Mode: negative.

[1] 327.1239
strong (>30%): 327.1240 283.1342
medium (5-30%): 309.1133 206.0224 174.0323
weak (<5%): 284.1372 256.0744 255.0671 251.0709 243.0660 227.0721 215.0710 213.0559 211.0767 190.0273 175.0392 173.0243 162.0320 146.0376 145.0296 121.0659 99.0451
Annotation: Ion C19H19O5-, likely [M-H]- of C19H20O5; structure open. Collision energy 27.5.
Peak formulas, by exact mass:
- 99.0451: C5H7O2-
- 121.0659: C8H9O-
- 145.0296: C9H5O2-
- 174.0323: C10H6O3-•
- 190.0273: C10H6O4-•
- 206.0224: C10H6O5-•
- 211.0767: C14H11O2-
- 213.0559: C13H9O3-
- 215.0710: C13H11O3-
- 227.0721: C14H11O3-
- 243.0660: C14H11O4- (C5H8O lost)
- 251.0709: C16H11O3- (C3H8O2 lost)
- 255.0671: C15H11O4- (C4H8O lost)
- 283.1342: C18H19O3- (CO2 lost)
- 309.1133: C19H17O4- (H2O lost)
- 327.1240: precursor

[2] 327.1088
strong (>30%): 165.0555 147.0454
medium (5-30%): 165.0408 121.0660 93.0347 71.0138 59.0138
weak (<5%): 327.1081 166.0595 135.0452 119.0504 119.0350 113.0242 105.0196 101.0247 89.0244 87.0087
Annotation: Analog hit: 2-Hydroxy-4-(2-hydroxyethyl)phenyl-beta-D-glucopyranoside | OCCc1ccc(OC2OC(CO)C(O)C(O)C2O)c(O)c1 | [M-H]- | delta +12.0000 | +C. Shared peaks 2, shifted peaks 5. Ion C15H19O8-, neutral C15H20O8. The scaffold is a hypothesis. Collision energy 27.5.
Peak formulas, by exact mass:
- 59.0138: C2H3O2-
- 71.0138: C3H3O2-
- 89.0244: C3H5O3-
- 101.0247: C4H5O3-
- 113.0242: C5H5O3-
- 119.0350: C4H7O4-
- 135.0452: C8H7O2-
- 147.0454: C9H7O2-
- 165.0555: C9H9O3-
- 327.1081: precursor

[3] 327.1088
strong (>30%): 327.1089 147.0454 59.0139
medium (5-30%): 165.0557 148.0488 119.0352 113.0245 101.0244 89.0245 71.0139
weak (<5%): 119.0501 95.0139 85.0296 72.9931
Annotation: Ion C15H19O8-, likely [M-H]- of C15H20O8; structure open. Collision energy 27.5.
Structure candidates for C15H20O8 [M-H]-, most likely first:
- O=C(O)C(Cc1ccccc1)OC1OC(CO)C(O)C(O)C1O (in silico), p=0.22
- something else, p=0.78
Peak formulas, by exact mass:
- 59.0139: C2H3O2-
- 71.0139: C3H3O2-
- 85.0296: C4H5O2-
- 89.0245: C3H5O3-
- 101.0244: C4H5O3-
- 113.0245: C5H5O3-
- 119.0352: C4H7O4-
- 147.0454: C9H7O2-
- 165.0557: C9H9O3-
- 327.1089: precursor

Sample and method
Organism listed for the study: Clematis chinensis
Instrument: Q Exactive
Data set: Reference metabolome of Clematis chinensis, several tissues, redundant spectra removed
